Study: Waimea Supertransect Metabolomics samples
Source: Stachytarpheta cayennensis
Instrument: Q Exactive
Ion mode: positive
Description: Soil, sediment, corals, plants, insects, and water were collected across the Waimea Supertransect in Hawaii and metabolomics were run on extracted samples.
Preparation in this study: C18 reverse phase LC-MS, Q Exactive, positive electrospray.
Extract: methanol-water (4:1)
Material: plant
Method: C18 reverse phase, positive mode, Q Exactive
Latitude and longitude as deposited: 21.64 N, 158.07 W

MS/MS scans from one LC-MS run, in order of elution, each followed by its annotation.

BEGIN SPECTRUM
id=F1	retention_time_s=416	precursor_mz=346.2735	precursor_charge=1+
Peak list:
81.070	32 C6H9+
93.070	12 C7H9+
95.086	17 C7H11+
105.070	31 C8H9+
107.086	23 C8H11+
109.101	46 C8H13+
119.086	25 C9H11+
121.101	17 C9H13+
123.117	8 C9H15+
131.086	21 C10H11+
133.101	16 C10H13+
143.085	13 C11H11+
145.101	45 C11H13+
147.117	23 C11H15+ loss of C11H21NO2
157.101	33 C12H13+ loss of C10H23NO2
159.117	39 C12H15+ loss of C10H21NO2
161.132	12 C12H17+ loss of C10H19NO2
171.117	20 C13H15+ loss of C9H21NO2
173.132	10 C13H17+ loss of C9H19NO2
175.148	8 C13H19+ loss of C9H17NO2
185.133	17 C14H17+ loss of C8H19NO2
187.148	51 C14H19+ loss of C8H17NO2
189.164	7 C14H21+ loss of C8H15NO2
199.148	15 C15H19+ loss of C7H17NO2
201.164	8 C15H21+ loss of C7H15NO2
213.164	27 C16H21+ loss of C6H15NO2
269.226	31 C20H29+ loss of C2H7NO2
346.274	100 C22H36NO2+ precursor
END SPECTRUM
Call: Likely formula C22H35NO2 ([M+H]+, ion C22H36NO2+). Confidence 0.74.
Possible structures for C22H35NO2 [M+H]+ (probability): Himbacine, CC1OC(=O)C2CC3CCCCC3C(C=CC3CCCC(C)N3C)C12: 25%; C=C(C1C2CCCCC2CC2C(=O)OC(C)C21)C1CCCC(C)N1C: 6%; not listed: 69%

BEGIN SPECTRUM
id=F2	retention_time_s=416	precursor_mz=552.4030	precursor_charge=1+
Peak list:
86.097	29 C5H12N+
104.107	96 C5H14NO+
125.000	9 C2H6O4P+
184.073	100 C5H15NO4P+
307.380	3
348.258	2
352.727	2
534.392	5 C28H57NO6P+ loss of H2O
552.402	13 C28H59NO7P+ precursor
END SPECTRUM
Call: LPC 20:0, C28H58NO7P, [M+H]+; lysophosphatidylcholine by its class-specific fragments.

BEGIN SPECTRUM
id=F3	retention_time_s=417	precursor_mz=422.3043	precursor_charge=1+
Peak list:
81.071	14 C6H9+
83.086	6 C6H11+
91.055	7 C7H7+
93.071	7 C7H9+
95.086	40 C7H11+
103.054	5 C8H7+
105.070	84 C8H9+
107.086	13 C8H11+
109.101	8 C8H13+
119.086	8 C9H11+
121.101	9 C9H13+
123.117	7 C9H15+
133.101	6 C10H13+
145.101	12 C11H13+
147.116	5 C11H15+
159.117	5 C12H15+
175.148	6 C13H19+
200.109	6
266.154	11 C18H20NO+ loss of C10H20O
280.170	16 C19H22NO+ loss of C9H18O
310.216	14 C21H28NO+ loss of C7H12O
312.197	13 C20H26NO2+ loss of C8H14
322.216	12 C22H28NO+ loss of C6H12O
338.248	7 C23H32NO+ loss of C5H8O
348.233	8 C24H30NO+ loss of C4H10O
362.249	7 C25H32NO+ loss of C3H8O
404.295	64 C28H38NO+ loss of H2O
422.305	100 C28H40NO2+ precursor
END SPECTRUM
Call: Likely formula C28H39NO2 ([M+H]+, ion C28H40NO2+). Confidence 0.82.

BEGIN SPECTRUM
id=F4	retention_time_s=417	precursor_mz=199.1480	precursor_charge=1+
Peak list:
129.070	4
142.078	5
155.085	2
157.101	100 C12H13+ loss of C3H6
158.154	10
199.148	77 C15H19+ precursor
END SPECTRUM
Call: Composition C15H19+; not identified further. Confidence 0.99.

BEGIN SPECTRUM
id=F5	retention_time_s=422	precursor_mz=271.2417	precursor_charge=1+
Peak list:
81.070	21 C6H9+ loss of C14H22
83.086	5 C6H11+ loss of C14H20
93.070	13 C7H9+ loss of C13H22
95.086	27 C7H11+ loss of C13H20
105.070	20 C8H9+ loss of C12H22
107.086	21 C8H11+ loss of C12H20
109.101	22 C8H13+ loss of C12H18
119.086	28 C9H11+ loss of C11H20
121.101	25 C9H13+ loss of C11H18
123.117	14 C9H15+ loss of C11H16
131.086	6 C10H11+ loss of C10H20
133.101	17 C10H13+ loss of C10H18
135.117	14 C10H15+ loss of C10H16
145.101	16 C11H13+ loss of C9H18
147.117	46 C11H15+ loss of C9H16
149.132	16 C11H17+ loss of C9H14
159.117	23 C12H15+ loss of C8H16
161.132	20 C12H17+ loss of C8H14
163.148	14 C12H19+ loss of C8H12
173.132	12 C13H17+ loss of C7H14
175.148	14 C13H19+ loss of C7H12
177.164	6 C13H21+ loss of C7H10
187.148	17 C14H19+ loss of C6H12
189.164	7 C14H21+ loss of C6H10
201.164	16 C15H21+ loss of C5H10
215.179	25 C16H23+ loss of C4H8
229.195	5 C17H25+ loss of C3H6
271.242	100 C20H31+ precursor
END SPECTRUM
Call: Composition C20H31+; not identified further. Confidence 1.00.

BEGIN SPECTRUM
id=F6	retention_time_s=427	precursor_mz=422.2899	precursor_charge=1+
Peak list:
81.070	59 C6H9+
93.070	38 C7H9+
95.086	57 C7H11+
105.070	66 C8H9+
107.086	45 C8H11+
109.101	43 C8H13+
119.086	100 C9H11+
121.101	31 C9H13+
131.085	62 C10H11+
133.101	35 C10H13+
143.085	40 C11H11+
145.101	94 C11H13+
147.117	31 C11H15+
155.085	39 C12H11+
157.101	46 C12H13+
159.117	67 C12H15+
169.101	44 C13H13+
171.117	36 C13H15+
173.132	37 C13H17+
183.117	31 C14H15+
187.148	30 C14H19+
197.132	35 C15H17+
199.148	34 C15H19+
201.164	48 C15H21+
211.148	62 C16H19+
229.159	48 C16H21O+ loss of C8H19NO4
267.210	41
285.221	54 C20H29O+ loss of C4H11NO4
END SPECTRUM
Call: Likely formula C24H36O5 ([M+NH4]+, ion C24H40NO5+). Confidence 0.99.

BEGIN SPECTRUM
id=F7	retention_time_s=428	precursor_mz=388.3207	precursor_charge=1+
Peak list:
81.070	8 C6H9+
93.070	5 C7H9+
95.086	24 C7H11+
105.070	6 C8H9+
107.086	6 C8H11+
109.101	12 C8H13+
110.060	6 C6H8NO+
119.086	8 C9H11+
121.101	6 C9H13+
123.117	7 C9H15+
131.086	5 C10H11+
133.101	5 C10H13+
159.116	7 C12H15+
166.123	6 C10H16NO+
173.132	5 C13H17+
175.149	5 C13H19+
190.122	8 C12H16NO+ loss of C13H26O
234.185	5 C15H24NO+ loss of C10H18O
246.185	9 C16H24NO+ loss of C9H18O
260.201	7 C17H26NO+ loss of C8H16O
276.232	6 C18H30NO+ loss of C7H12O
278.211	18
288.232	8 C19H30NO+ loss of C6H12O
314.248	8 C21H32NO+ loss of C4H10O
328.263	7 C22H34NO+ loss of C3H8O
360.323	5
370.310	46 C25H40NO+ loss of H2O
388.321	100 C25H42NO2+ precursor
END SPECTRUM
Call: Composition C25H42NO2+; not identified further. Confidence 0.94.

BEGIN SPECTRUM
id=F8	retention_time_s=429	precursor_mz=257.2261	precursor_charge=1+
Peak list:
81.070	8 C6H9+ loss of C13H20
83.086	2 C6H11+ loss of C13H18
91.055	2 C7H7+ loss of C12H22
93.070	6 C7H9+ loss of C12H20
95.086	10 C7H11+ loss of C12H18
105.070	11 C8H9+ loss of C11H20
107.086	7 C8H11+ loss of C11H18
109.101	12 C8H13+ loss of C11H16
117.070	3 C9H9+ loss of C10H20
119.086	11 C9H11+ loss of C10H18
121.101	6 C9H13+ loss of C10H16
123.117	8 C9H15+ loss of C10H14
131.085	11 C10H11+ loss of C9H18
133.101	14 C10H13+ loss of C9H16
135.117	16 C10H15+ loss of C9H14
145.101	18 C11H13+ loss of C8H16
147.117	13 C11H15+ loss of C8H14
149.132	8 C11H17+ loss of C8H12
159.116	14 C12H15+ loss of C7H14
161.132	11 C12H17+ loss of C7H12
163.148	3 C12H19+ loss of C7H10
173.133	12 C13H17+ loss of C6H12
175.148	11 C13H19+ loss of C6H10
187.148	18 C14H19+ loss of C5H10
189.164	2 C14H21+ loss of C5H8
201.164	35 C15H21+ loss of C4H8
215.179	6 C16H23+ loss of C3H6
257.226	100 C19H29+ precursor
END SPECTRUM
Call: Composition C19H29+; not identified further. Confidence 1.00.

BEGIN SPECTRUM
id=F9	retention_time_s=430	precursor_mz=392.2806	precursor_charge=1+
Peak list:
81.070	4
81.083	3
85.065	4 C5H9O+
113.060	100 C6H9O2+
147.117	4 C11H15+
149.023	48 C8H5O3+
149.114	3
150.026	25
159.117	4 C12H15+
167.034	4 C8H7O4+
169.818	3
201.164	8 C15H21+ loss of C8H17NO4
246.018	4
255.211	5 C19H27+ loss of C4H11NO4
280.227	43 C17H30NO2+ loss of C6H8O2
END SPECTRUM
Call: Composition C23H38NO4+; not identified further. Confidence 0.97.

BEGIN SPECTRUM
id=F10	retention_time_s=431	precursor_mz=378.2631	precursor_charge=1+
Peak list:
81.070	8 C6H9+
91.055	17 C7H7+
93.070	11 C7H9+
105.070	44 C8H9+
107.086	8 C8H11+
109.101	7 C8H13+
117.070	7 C9H9+
119.086	28 C9H11+
131.085	18 C10H11+
133.101	24 C10H13+
135.044	8 C8H7O2+
135.117	7 C10H15+
145.101	38 C11H13+
147.117	14 C11H15+
159.117	15 C12H15+
163.075	8 C10H11O2+
173.132	9 C13H17+
177.091	18 C11H13O2+
191.106	13 C12H15O2+ loss of C10H21NO2
201.163	7 C15H21+ loss of C7H15NO4
205.122	12 C13H17O2+ loss of C9H19NO2
217.122	7 C14H17O2+ loss of C8H19NO2
219.138	41 C14H19O2+ loss of C8H17NO2
231.138	13 C15H19O2+ loss of C7H17NO2
233.153	59 C15H21O2+ loss of C7H15NO2
245.153	73 C16H21O2+ loss of C6H15NO2
259.169	8 C17H23O2+ loss of C5H13NO2
301.216	100 C20H29O2+ loss of C2H7NO2
END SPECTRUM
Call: Composition C22H36NO4+; not identified further. Confidence 1.00.

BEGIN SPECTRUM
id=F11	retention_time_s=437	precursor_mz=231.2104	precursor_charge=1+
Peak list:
79.055	8 C6H7+ loss of C11H20
81.070	37 C6H9+ loss of C11H18
83.086	5 C6H11+ loss of C11H16
91.055	7 C7H7+ loss of C10H20
93.070	29 C7H9+ loss of C10H18
95.086	40 C7H11+ loss of C10H16
97.102	8 C7H13+ loss of C10H14
105.070	11 C8H9+ loss of C9H18
107.086	34 C8H11+ loss of C9H16
109.101	27 C8H13+ loss of C9H14
119.086	11 C9H11+ loss of C8H16
121.101	42 C9H13+ loss of C8H14
123.117	18 C9H15+ loss of C8H12
133.101	11 C10H13+ loss of C7H14
135.117	69 C10H15+ loss of C7H12
137.132	4 C10H17+ loss of C7H10
147.117	18 C11H15+ loss of C6H12
149.132	74 C11H17+ loss of C6H10
161.132	29 C12H17+ loss of C5H10
163.148	5 C12H19+ loss of C5H8
175.148	53 C13H19+ loss of C4H8
184.888	2
189.164	4 C14H21+ loss of C3H6
231.210	100 C17H27+ precursor
END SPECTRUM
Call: Composition C17H27+; not identified further. Confidence 1.00.

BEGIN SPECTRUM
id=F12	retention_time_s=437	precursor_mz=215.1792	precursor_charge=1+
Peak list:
81.071	13 C6H9+ loss of C10H14
93.070	9 C7H9+ loss of C9H14
95.086	11 C7H11+ loss of C9H12
105.070	13 C8H9+ loss of C8H14
107.086	14 C8H11+ loss of C8H12
114.054	5
119.086	17 C9H11+ loss of C7H12
121.101	7 C9H13+ loss of C7H10
131.086	10 C10H11+ loss of C6H12
133.101	10 C10H13+ loss of C6H10
135.116	5 C10H15+ loss of C6H8
145.101	22 C11H13+ loss of C5H10
155.085	8
159.117	65 C12H15+ loss of C4H8
173.133	21 C13H17+ loss of C3H6
187.147	7
215.179	100 C16H23+ precursor
END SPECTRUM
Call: Composition C16H23+; not identified further. Confidence 1.00.

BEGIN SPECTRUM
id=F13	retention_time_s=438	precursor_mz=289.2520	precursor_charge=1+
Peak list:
79.055	13 C6H7+
81.070	100 C6H9+
83.086	13 C6H11+
90.977	16
93.070	46 C7H9+ loss of C13H24O
95.086	76 C7H11+ loss of C13H22O
105.070	29 C8H9+ loss of C12H24O
107.086	69 C8H11+ loss of C12H22O
109.101	64 C8H13+ loss of C12H20O
119.086	35 C9H11+ loss of C11H22O
121.101	86 C9H13+ loss of C11H20O
123.117	30 C9H15+ loss of C11H18O
133.101	24 C10H13+ loss of C10H20O
135.117	47 C10H15+ loss of C10H18O
145.101	14 C11H13+ loss of C9H20O
147.117	35 C11H15+ loss of C9H18O
149.132	40 C11H17+ loss of C9H16O
159.117	30 C12H15+ loss of C8H18O
161.132	44 C12H17+ loss of C8H16O
163.148	23 C12H19+ loss of C8H14O
173.132	18 C13H17+ loss of C7H16O
175.148	20 C13H19+ loss of C7H14O
187.148	19 C14H19+ loss of C6H14O
189.164	15 C14H21+ loss of C6H12O
201.163	13 C15H21+ loss of C5H12O
215.179	36 C16H23+ loss of C4H10O
271.242	69 C20H31+ loss of H2O
289.252	48 C20H33O+ precursor
END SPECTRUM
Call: Composition C20H33O+; not identified further. Confidence 1.00.

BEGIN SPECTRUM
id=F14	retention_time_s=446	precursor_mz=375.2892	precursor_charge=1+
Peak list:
90.977	9
93.070	4 C7H9+
95.086	5 C7H11+
105.070	4 C8H9+
107.086	9 C8H11+
121.101	4 C9H13+
123.081	9 C8H11O+
131.085	3 C10H11+
135.081	20 C9H11O+
159.116	7 C12H15+
177.127	16 C12H17O+ loss of C12H22O2
179.143	6 C12H19O+ loss of C12H20O2
185.137	3
191.144	5
319.226	7 C20H31O3+ loss of C4H8
357.279	6 C24H37O2+ loss of H2O
375.289	100 C24H39O3+ precursor
END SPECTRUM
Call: Ion formula probably C24H39O3+. Confidence 0.87.

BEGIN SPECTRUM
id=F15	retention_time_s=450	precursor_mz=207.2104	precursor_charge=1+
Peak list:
79.055	3
81.070	60 C6H9+ loss of C9H18
83.086	7 C6H11+ loss of C9H16
93.070	2
95.086	100 C7H11+ loss of C8H16
97.102	3
109.101	37 C8H13+ loss of C7H14
115.964	17
123.117	15 C9H15+ loss of C6H12
137.133	5 C10H17+ loss of C5H10
147.044	5
151.148	3
175.039	6
193.050	3
207.210	8 C15H27+ precursor
END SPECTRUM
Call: Composition C15H27+; not identified further. Confidence 0.99.

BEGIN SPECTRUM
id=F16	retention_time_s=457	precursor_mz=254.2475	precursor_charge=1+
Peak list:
81.070	7 C6H9+ loss of C10H23NO
83.086	96 C6H11+ loss of C10H21NO
85.102	18 C6H13+ loss of C10H19NO
95.086	8 C7H11+ loss of C9H21NO
97.102	93 C7H13+ loss of C9H19NO
104.952	3
111.117	49 C8H15+ loss of C8H17NO
114.092	5 C6H12NO+ loss of C10H20
125.133	14 C9H17+ loss of C7H15NO
128.107	7 C7H14NO+ loss of C9H18
139.148	5 C10H19+ loss of C6H13NO
142.122	4
163.908	3
170.154	7 C10H20NO+ loss of C6H12
184.170	6 C11H22NO+ loss of C5H10
198.186	8 C12H24NO+ loss of C4H8
254.247	100 C16H32NO+ precursor
END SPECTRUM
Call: Composition C16H32NO+; not identified further. Confidence 1.00.

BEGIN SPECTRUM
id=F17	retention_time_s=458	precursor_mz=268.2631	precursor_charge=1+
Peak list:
81.070	1 C6H9+ loss of C11H25NO
83.086	17 C6H11+ loss of C11H23NO
85.102	3 C6H13+ loss of C11H21NO
90.977	4
95.086	1 C7H11+ loss of C10H23NO
97.102	17 C7H13+ loss of C10H21NO
111.117	10 C8H15+ loss of C9H19NO
125.133	2 C9H17+ loss of C8H17NO
128.107	1 C7H14NO+ loss of C10H20
142.123	1 C8H16NO+ loss of C9H18
156.138	1 C9H18NO+ loss of C8H16
158.964	1
170.153	1
184.170	1 C11H22NO+ loss of C6H12
198.184	1
212.201	1 C13H26NO+ loss of C4H8
226.253	10 C15H32N+ loss of C2H2O
268.263	100 C17H34NO+ precursor
END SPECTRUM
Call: Likely formula C17H33NO ([M+H]+, ion C17H34NO+). Confidence 0.82.
Possible structures for C17H33NO [M+H]+ (probability): N-[(E)-pentadec-2-enyl]acetamide, CCCCCCCCCCCCC=CCNC(C)=O: 30%; not listed: 70%

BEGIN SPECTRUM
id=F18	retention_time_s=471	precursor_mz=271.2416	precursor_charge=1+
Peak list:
81.070	17 C6H9+ loss of C14H22
83.086	4 C6H11+ loss of C14H20
93.070	10 C7H9+ loss of C13H22
95.086	21 C7H11+ loss of C13H20
105.070	15 C8H9+ loss of C12H22
107.086	20 C8H11+ loss of C12H20
109.101	21 C8H13+ loss of C12H18
119.086	37 C9H11+ loss of C11H20
121.101	23 C9H13+ loss of C11H18
123.117	13 C9H15+ loss of C11H16
131.085	6 C10H11+ loss of C10H20
133.101	14 C10H13+ loss of C10H18
135.117	14 C10H15+ loss of C10H16
145.101	17 C11H13+ loss of C9H18
147.117	37 C11H15+ loss of C9H16
149.132	17 C11H17+ loss of C9H14
159.117	22 C12H15+ loss of C8H16
161.132	18 C12H17+ loss of C8H14
163.148	14 C12H19+ loss of C8H12
173.132	11 C13H17+ loss of C7H14
175.148	13 C13H19+ loss of C7H12
177.163	5 C13H21+ loss of C7H10
187.148	17 C14H19+ loss of C6H12
189.163	6 C14H21+ loss of C6H10
201.163	17 C15H21+ loss of C5H10
215.179	28 C16H23+ loss of C4H8
229.195	7 C17H25+ loss of C3H6
271.242	100 C20H31+ precursor
END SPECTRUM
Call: Composition C20H31+; not identified further. Confidence 1.00.

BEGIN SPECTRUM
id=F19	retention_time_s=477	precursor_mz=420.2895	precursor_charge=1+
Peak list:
79.055	9 C6H7+
81.071	17 C6H9+
90.977	7
91.055	15 C7H7+
93.071	16 C7H9+
95.086	19 C7H11+
105.070	100 C8H9+
107.086	17 C8H11+
109.101	13 C8H13+
119.086	19 C9H11+
121.101	7 C9H13+
131.086	35 C10H11+
133.101	20 C10H13+
143.085	22 C11H11+
145.101	18 C11H13+
147.117	10 C11H15+
155.086	6 C12H11+
157.101	18 C12H13+
159.117	14 C12H15+
161.096	10 C11H13O+
161.132	9 C12H17+
171.117	10 C13H15+
185.132	9 C14H17+
187.076	6 C12H11O2+
199.148	9 C15H19+
255.210	8 C19H27+ loss of C9H11NO2
402.279	22 C28H36NO+ loss of H2O
420.288	40 C28H38NO2+ precursor
END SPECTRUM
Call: Composition C28H38NO2+; not identified further. Confidence 1.00.

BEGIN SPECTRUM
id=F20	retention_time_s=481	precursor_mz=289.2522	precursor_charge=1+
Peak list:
81.070	21 C6H9+
90.977	8
93.070	11 C7H9+ loss of C13H24O
95.086	20 C7H11+ loss of C13H22O
105.070	17 C8H9+ loss of C12H24O
107.086	21 C8H11+ loss of C12H22O
109.101	30 C8H13+ loss of C12H20O
119.086	18 C9H11+ loss of C11H22O
121.101	19 C9H13+ loss of C11H20O
123.117	28 C9H15+ loss of C11H18O
131.086	5 C10H11+ loss of C10H22O
133.101	13 C10H13+ loss of C10H20O
135.117	19 C10H15+ loss of C10H18O
137.132	5 C10H17+ loss of C10H16O
145.101	8 C11H13+ loss of C9H20O
147.117	19 C11H15+ loss of C9H18O
149.132	19 C11H17+ loss of C9H16O
159.117	20 C12H15+ loss of C8H18O
161.132	63 C12H17+ loss of C8H16O
163.148	11 C12H19+ loss of C8H14O
173.132	15 C13H17+ loss of C7H16O
175.148	10 C13H19+ loss of C7H14O
187.148	12 C14H19+ loss of C6H14O
201.164	11 C15H21+ loss of C5H12O
215.179	53 C16H23+ loss of C4H10O
217.195	9 C16H25+ loss of C4H8O
271.242	100 C20H31+ loss of H2O
289.252	14 C20H33O+ precursor
END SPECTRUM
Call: Likely formula C20H32O ([M+H]+, ion C20H33O+). Confidence 0.82.

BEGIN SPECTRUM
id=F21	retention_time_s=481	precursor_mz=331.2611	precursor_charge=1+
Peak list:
79.055	6 C6H7+
81.070	34 C6H9+
83.086	8 C6H11+
93.070	32 C7H9+
95.086	31 C7H11+
105.070	22 C8H9+
107.086	33 C8H11+
109.101	28 C8H13+
119.086	26 C9H11+
121.101	100 C9H13+
123.117	39 C9H15+
131.086	8 C10H11+
133.101	13 C10H13+ loss of C12H22O2
135.117	23 C10H15+ loss of C12H20O2
145.101	12 C11H13+ loss of C11H22O2
147.117	23 C11H15+ loss of C11H20O2
149.132	63 C11H17+ loss of C11H18O2
159.117	25 C12H15+ loss of C10H20O2
161.132	20 C12H17+ loss of C10H18O2
163.148	31 C12H19+ loss of C10H16O2
173.132	29 C13H17+ loss of C9H18O2
175.147	11 C13H19+ loss of C9H16O2
177.163	13 C13H21+ loss of C9H14O2
187.148	11 C14H19+ loss of C8H16O2
201.164	14 C15H21+ loss of C7H14O2
215.179	29 C16H23+ loss of C6H12O2
229.196	6 C17H25+ loss of C5H10O2
271.242	69 C20H31+ loss of C2H4O2
END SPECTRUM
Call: Composition C22H35O2+; not identified further. Confidence 0.99.

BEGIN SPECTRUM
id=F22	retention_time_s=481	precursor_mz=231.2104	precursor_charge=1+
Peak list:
79.055	7 C6H7+ loss of C11H20
81.070	31 C6H9+ loss of C11H18
83.086	6 C6H11+ loss of C11H16
91.055	4 C7H7+ loss of C10H20
93.070	24 C7H9+ loss of C10H18
95.086	37 C7H11+ loss of C10H16
97.101	9 C7H13+ loss of C10H14
105.070	10 C8H9+ loss of C9H18
107.086	28 C8H11+ loss of C9H16
109.101	26 C8H13+ loss of C9H14
119.086	11 C9H11+ loss of C8H16
121.101	37 C9H13+ loss of C8H14
123.117	19 C9H15+ loss of C8H12
133.101	9 C10H13+ loss of C7H14
135.117	60 C10H15+ loss of C7H12
137.132	4 C10H17+ loss of C7H10
147.117	14 C11H15+ loss of C6H12
149.132	68 C11H17+ loss of C6H10
161.132	28 C12H17+ loss of C5H10
163.148	6 C12H19+ loss of C5H8
175.148	56 C13H19+ loss of C4H8
189.164	4 C14H21+ loss of C3H6
231.210	100 C17H27+ precursor
END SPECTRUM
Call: Composition C17H27+; not identified further. Confidence 1.00.
Possible structures for C17H28O [M+H-H2O]+ (probability): OC1(C2CCC3CCCCC3C2)C2CCCCC21: 5%; 8-(cyclohepten-1-yl)spiro[4.5]decan-8-ol, OC1(C2=CCCCCC2)CCC2(CCCC2)CC1: 5%; di(cycloocten-1-yl)methanol, OC(C1=CCCCCCC1)C1=CCCCCCC1: 4%; not listed: 86%
